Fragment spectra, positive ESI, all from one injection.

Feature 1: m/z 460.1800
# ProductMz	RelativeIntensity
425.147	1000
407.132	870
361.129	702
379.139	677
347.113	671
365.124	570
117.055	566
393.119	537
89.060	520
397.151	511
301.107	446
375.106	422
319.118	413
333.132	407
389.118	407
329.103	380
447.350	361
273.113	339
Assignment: The ion is C20H30NO11+. Estimated probability 0.99. Eluted at 255 s.
Peaks: 425.147 C20H25O10+ (H2O + NH3 lost); 397.151 C19H25O9+ (CH5NO2 lost); 393.119 C19H21O9+ (CH9NO2 lost); 379.139 C19H23O8+ (CH7NO3 lost); 365.124 C18H21O8+ (C2H9NO3 lost); 361.129 C19H21O7+ (CH9NO4 lost); 347.113 C18H19O7+; 329.103 C18H17O6+; 319.118 C17H19O6+; 301.107 C17H17O5+; 117.055 C5H9O3+; 89.060 C4H9O2+

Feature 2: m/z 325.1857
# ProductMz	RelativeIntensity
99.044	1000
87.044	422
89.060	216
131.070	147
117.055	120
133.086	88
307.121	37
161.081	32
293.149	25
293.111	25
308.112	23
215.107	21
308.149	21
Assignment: Likely formula C14H28O8 ([M+H]+, ion C14H29O8+). Estimated probability 0.98. Eluted at 250 s.
Candidates for C14H28O8 [M+H]+, with the chance of each: 0.14 COC(=O)CCOCCOCCOCCOCCOCCO; 0.86 not listed
Peaks: 133.086 C6H13O3+; 131.070 C6H11O3+; 117.055 C5H9O3+; 99.044 C5H7O2+; 89.060 C4H9O2+; 87.044 C4H7O2+

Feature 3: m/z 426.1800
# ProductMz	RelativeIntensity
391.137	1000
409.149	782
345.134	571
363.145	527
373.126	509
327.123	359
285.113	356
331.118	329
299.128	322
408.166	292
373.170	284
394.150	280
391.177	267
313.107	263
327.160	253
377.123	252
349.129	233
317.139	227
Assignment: Unknown. Eluted at 284 s.

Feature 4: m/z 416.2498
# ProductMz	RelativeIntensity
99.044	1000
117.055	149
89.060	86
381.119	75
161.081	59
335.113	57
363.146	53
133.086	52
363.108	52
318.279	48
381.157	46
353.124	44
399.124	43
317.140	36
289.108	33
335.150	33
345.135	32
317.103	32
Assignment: Likely formula C17H34O10 ([M+NH4]+, ion C17H38NO10+). Estimated probability 0.97. Eluted at 237 s.
Peaks: 161.081 C7H13O4+; 133.086 C6H13O3+; 117.055 C5H9O3+; 99.044 C5H7O2+; 89.060 C4H9O2+

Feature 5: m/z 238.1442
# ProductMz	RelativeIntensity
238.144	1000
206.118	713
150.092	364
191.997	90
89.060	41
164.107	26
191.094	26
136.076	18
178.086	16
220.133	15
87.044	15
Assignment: The ion is C13H20NO3+. Estimated probability 0.99. Eluted at 236 s.
Peaks: 238.144 C13H20NO3+ (precursor); 206.118 C12H16NO2+ (CH4O lost); 150.092 C9H12NO+ (C4H8O2 lost)

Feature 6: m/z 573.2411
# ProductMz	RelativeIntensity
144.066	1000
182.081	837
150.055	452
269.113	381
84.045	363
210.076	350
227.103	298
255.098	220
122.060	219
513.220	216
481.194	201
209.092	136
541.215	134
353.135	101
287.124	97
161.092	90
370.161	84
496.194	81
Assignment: The ion is C24H37N4O12+. Likely class: Carboxylic acids and derivatives. Estimated probability 0.91. Eluted at 244 s.
Peaks: 541.215 C23H33N4O11+ (CH4O lost); 513.220 C22H33N4O10+ (C2H4O2 lost); 496.194 C22H30N3O10+ (C2H7NO2 lost); 481.194 C21H29N4O9+ (C3H8O3 lost); 370.161 C16H24N3O7+; 353.135 C16H21N2O7+; 287.124 C12H19N2O6+; 269.113 C12H17N2O5+; 255.098 C11H15N2O5+; 227.103 C10H15N2O4+; 210.076 C10H12NO4+; 209.092 C10H13N2O3+; 182.081 C9H12NO3+; 161.092 C6H13N2O3+; 150.055 C8H8NO2+; 144.066 C6H10NO3+; 122.060 C7H8NO+; 84.045 C4H6NO+

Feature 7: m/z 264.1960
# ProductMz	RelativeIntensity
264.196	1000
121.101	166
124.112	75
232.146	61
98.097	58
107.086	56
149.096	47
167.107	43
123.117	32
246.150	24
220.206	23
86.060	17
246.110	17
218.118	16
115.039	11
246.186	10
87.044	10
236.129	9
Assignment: The ion is C16H26NO2+. Estimated probability 1.00. Eluted at 240 s.
Peaks: 264.196 C16H26NO2+ (precursor); 246.186 C16H24NO+ (H2O lost); 232.146 C15H20O2+•; 220.206 C15H26N+ (CO2 lost); 167.107 C10H15O2+ (C6H11N lost); 149.096 C10H13O+; 124.112 C8H14N+; 123.117 C9H15+; 121.101 C9H13+; 107.086 C8H11+; 98.097 C6H12N+; 87.044 C4H7O2+; 86.060 C4H8NO+

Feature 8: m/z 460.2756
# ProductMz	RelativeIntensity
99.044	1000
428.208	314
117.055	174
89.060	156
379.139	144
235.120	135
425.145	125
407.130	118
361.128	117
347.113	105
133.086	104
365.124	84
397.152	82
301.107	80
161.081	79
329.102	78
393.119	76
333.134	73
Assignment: Likely formula C19H38O11 ([M+NH4]+, ion C19H42NO11+). Estimated probability 0.94. Eluted at 252 s.
Candidates for C19H38O11 [M+NH4]+, with the chance of each: 0.10 O=C(O)CCOCCOCCOCCOCCOCCOCCOCCOCCO; 0.90 not listed
Peaks: 235.120 C13H17NO3+•; 161.081 C7H13O4+; 133.086 C6H13O3+; 117.055 C5H9O3+; 99.044 C5H7O2+; 89.060 C4H9O2+

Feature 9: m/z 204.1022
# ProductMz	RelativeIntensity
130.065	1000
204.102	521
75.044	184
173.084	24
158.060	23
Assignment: The ion is C12H14NO2+. Estimated probability 0.99. Eluted at 263 s.
Peaks: 204.102 C12H14NO2+ (precursor); 130.065 C9H8N+ (C3H6O2 lost); 75.044 C3H7O2+

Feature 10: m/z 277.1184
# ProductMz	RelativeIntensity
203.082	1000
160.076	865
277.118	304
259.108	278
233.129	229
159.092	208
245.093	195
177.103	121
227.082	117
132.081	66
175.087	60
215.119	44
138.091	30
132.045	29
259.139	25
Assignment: Likely formula C14H16N2O4 ([M+H]+, ion C14H17N2O4+). Likely class: Indoles and derivatives. Estimated probability 0.98. Eluted at 273 s.
Candidates for C14H16N2O4 [M+H]+, with the chance of each: 0.15 COC(=O)CC(=O)NCCc1c[nH]c2ccc(O)cc12 (in silico); 0.04 Bufobutanoic Acid, O=C(O)CCC(=O)NCCc1c[nH]c2ccc(O)cc12; 0.81 not listed
Peaks: 277.118 C14H17N2O4+ (precursor); 259.108 C14H15N2O3+ (H2O lost); 245.093 C13H13N2O3+ (CH4O lost); 233.129 C13H17N2O2+ (CO2 lost); 227.082 C13H11N2O2+ (CH6O2 lost); 215.119 C13H15N2O+ (CH2O3 lost); 203.082 C11H11N2O2+ (C3H6O2 lost); 177.103 C10H13N2O+; 175.087 C10H11N2O+; 160.076 C10H10NO+; 159.092 C10H11N2+; 132.081 C9H10N+

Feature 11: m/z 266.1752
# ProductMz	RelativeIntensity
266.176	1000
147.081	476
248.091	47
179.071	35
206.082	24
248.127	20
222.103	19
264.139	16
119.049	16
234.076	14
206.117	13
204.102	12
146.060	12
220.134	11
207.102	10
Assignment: The ion is C15H24NO3+. Estimated probability 0.97. Eluted at 257 s.
Peaks: 266.176 C15H24NO3+ (precursor); 179.071 C10H11O3+ (C5H13N lost); 147.081 C10H11O+

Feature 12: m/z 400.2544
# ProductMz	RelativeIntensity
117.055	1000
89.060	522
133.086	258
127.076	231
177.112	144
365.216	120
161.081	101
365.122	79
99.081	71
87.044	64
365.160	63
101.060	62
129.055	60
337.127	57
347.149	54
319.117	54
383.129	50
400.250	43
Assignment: Likely formula C17H34O9 ([M+NH4]+, ion C17H38NO9+). Estimated probability 0.97. Eluted at 279 s.
Candidates for C17H34O9 [M+NH4]+, with the chance of each: 0.19 CCOC(=O)CCOCCOCCOCCOCCOCCOCCO; 0.05 CCOCCOCCOCCOCCOCCOCCOCC(=O)OC; 0.76 not listed
Peaks: 400.250 C17H38NO9+ (precursor); 365.216 C17H33O8+ (H2O + NH3 lost); 177.112 C8H17O4+; 161.081 C7H13O4+; 133.086 C6H13O3+; 129.055 C6H9O3+; 127.076 C7H11O2+; 117.055 C5H9O3+; 101.060 C5H9O2+; 99.081 C6H11O+; 89.060 C4H9O2+; 87.044 C4H7O2+

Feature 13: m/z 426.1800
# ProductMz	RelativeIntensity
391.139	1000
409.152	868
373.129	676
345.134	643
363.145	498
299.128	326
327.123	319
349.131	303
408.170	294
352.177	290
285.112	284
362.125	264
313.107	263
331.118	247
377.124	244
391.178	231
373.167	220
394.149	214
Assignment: Not annotated. Eluted at 259 s.

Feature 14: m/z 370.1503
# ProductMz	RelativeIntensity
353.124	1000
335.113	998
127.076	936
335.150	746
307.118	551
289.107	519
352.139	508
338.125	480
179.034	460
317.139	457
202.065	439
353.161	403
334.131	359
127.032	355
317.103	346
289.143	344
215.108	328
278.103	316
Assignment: The ion is C17H24NO8+. Estimated probability 0.99. Eluted at 235 s.
Peaks: 353.124 C17H21O8+ (NH3 lost); 352.139 C17H22NO7+ (H2O lost); 338.125 C16H20NO7+ (CH4O lost); 335.113 C17H19O7+ (H2O + NH3 lost); 334.131 C17H20NO6+ (2 H2O lost); 317.103 C17H17O6+ (2 H2O + NH3 lost); 307.118 C16H19O6+ (CH5NO2 lost); 289.107 C16H17O5+ (CH7NO3 lost); 278.103 C14H16NO5+ (C3H8O3 lost); 215.108 C14H15O2+; 202.065 C15H8N+; 179.034 C9H7O4+; 127.076 C7H11O2+

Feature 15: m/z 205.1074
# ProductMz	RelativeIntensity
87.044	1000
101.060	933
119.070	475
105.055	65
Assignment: The ion is C9H17O5+. Estimated probability 1.00. Eluted at 268 s.
Peaks: 119.070 C5H11O3+ (C4H6O2 lost); 105.055 C4H9O3+; 101.060 C5H9O2+; 87.044 C4H7O2+

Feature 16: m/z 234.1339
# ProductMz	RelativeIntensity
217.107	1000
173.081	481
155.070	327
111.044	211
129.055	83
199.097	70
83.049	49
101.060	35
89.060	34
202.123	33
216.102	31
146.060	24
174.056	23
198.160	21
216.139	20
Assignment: The ion is C10H20NO5+. Estimated probability 1.00. Eluted at 279 s.
Peaks: 217.107 C10H17O5+ (NH3 lost); 199.097 C10H15O4+ (H2O + NH3 lost); 173.081 C8H13O4+ (C2H7NO lost); 155.070 C8H11O3+ (C2H9NO2 lost); 129.055 C6H9O3+; 111.044 C6H7O2+; 83.049 C5H7O+

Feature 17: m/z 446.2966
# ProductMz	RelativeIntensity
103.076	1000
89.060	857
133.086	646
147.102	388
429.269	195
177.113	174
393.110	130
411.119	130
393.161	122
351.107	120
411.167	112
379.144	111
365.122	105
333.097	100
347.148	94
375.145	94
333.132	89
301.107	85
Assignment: Likely formula C19H40O10 ([M+NH4]+, ion C19H44NO10+). Likely class: Organooxygen compounds. Estimated probability 0.98. Eluted at 267 s.
Candidates for C19H40O10 [M+NH4]+, with the chance of each: 0.25 nonaethylene glycol monomethyl ether, COCCOCCOCCOCCOCCOCCOCCOCCOCCO; 0.75 not listed
Peaks: 429.269 C19H41O10+ (NH3 lost); 177.113 C8H17O4+; 147.102 C7H15O3+; 133.086 C6H13O3+; 103.076 C5H11O2+; 89.060 C4H9O2+

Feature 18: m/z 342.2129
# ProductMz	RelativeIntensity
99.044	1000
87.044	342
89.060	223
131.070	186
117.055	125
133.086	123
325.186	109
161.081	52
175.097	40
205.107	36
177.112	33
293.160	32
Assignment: Likely formula C14H28O8 ([M+NH4]+, ion C14H32NO8+). Estimated probability 0.99. Eluted at 251 s.
Candidates for C14H28O8 [M+NH4]+, with the chance of each: 0.23 COC(=O)CCOCCOCCOCCOCCOCCO; 0.77 not listed
Peaks: 325.186 C14H29O8+ (NH3 lost); 161.081 C7H13O4+; 133.086 C6H13O3+; 131.070 C6H11O3+; 117.055 C5H9O3+; 99.044 C5H7O2+; 89.060 C4H9O2+; 87.044 C4H7O2+

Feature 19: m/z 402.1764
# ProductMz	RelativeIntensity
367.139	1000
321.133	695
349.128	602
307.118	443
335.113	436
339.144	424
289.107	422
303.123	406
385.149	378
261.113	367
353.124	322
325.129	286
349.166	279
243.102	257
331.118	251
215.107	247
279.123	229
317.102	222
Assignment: Likely formula C18H24O9 ([M+NH4]+, ion C18H28NO9+). Estimated probability 0.98. Eluted at 283 s.
Peaks: 385.149 C18H25O9+ (NH3 lost); 367.139 C18H23O8+ (H2O + NH3 lost); 353.124 C17H21O8+ (CH7NO lost); 349.128 C18H21O7+ (2 H2O + NH3 lost); 339.144 C17H23O7+ (CH5NO2 lost); 335.113 C17H19O7+ (CH9NO2 lost); 331.118 C18H19O6+ (H9NO3 lost); 325.129 C16H21O7+ (C2H7NO2 lost); 321.133 C17H21O6+ (CH7NO3 lost); 317.102 C17H17O6+ (CH11NO3 lost); 307.118 C16H19O6+ (C2H9NO3 lost); 303.123 C17H19O5+ (CH9NO4 lost); 289.107 C16H17O5+; 279.123 C15H19O5+; 261.113 C15H17O4+; 243.102 C15H15O3+; 215.107 C14H15O2+

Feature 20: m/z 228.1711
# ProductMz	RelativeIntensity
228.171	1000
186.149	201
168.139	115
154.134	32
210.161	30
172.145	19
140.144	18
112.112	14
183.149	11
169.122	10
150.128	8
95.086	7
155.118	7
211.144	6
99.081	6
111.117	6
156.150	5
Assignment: Likely formula C11H21N3O2 ([M+H]+, ion C11H22N3O2+). Estimated probability 0.85. Eluted at 236 s.
Peaks: 228.171 C11H22N3O2+ (precursor); 210.161 C11H20N3O+ (H2O lost); 186.149 C10H20NO2+ (CH2N2 lost); 183.149 C10H19N2O+ (CH3NO lost); 172.145 C8H18N3O+ (C3H4O lost); 169.122 C10H17O2+ (CH5N3 lost); 168.139 C10H18NO+ (CH4N2O lost); 154.134 C8H16N3+ (C3H6O2 lost); 140.144 C9H18N+ (C2H4N2O2 lost); 112.112 C7H14N+

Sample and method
Source given for the study: environmental samples
Mass spectrometer: Q Exactive
Study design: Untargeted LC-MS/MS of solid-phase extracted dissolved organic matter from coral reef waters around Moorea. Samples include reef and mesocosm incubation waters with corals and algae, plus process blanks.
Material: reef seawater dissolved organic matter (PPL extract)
Setting: coral reef, Moorea
Extract: solid-phase extraction (PPL)
Dataset: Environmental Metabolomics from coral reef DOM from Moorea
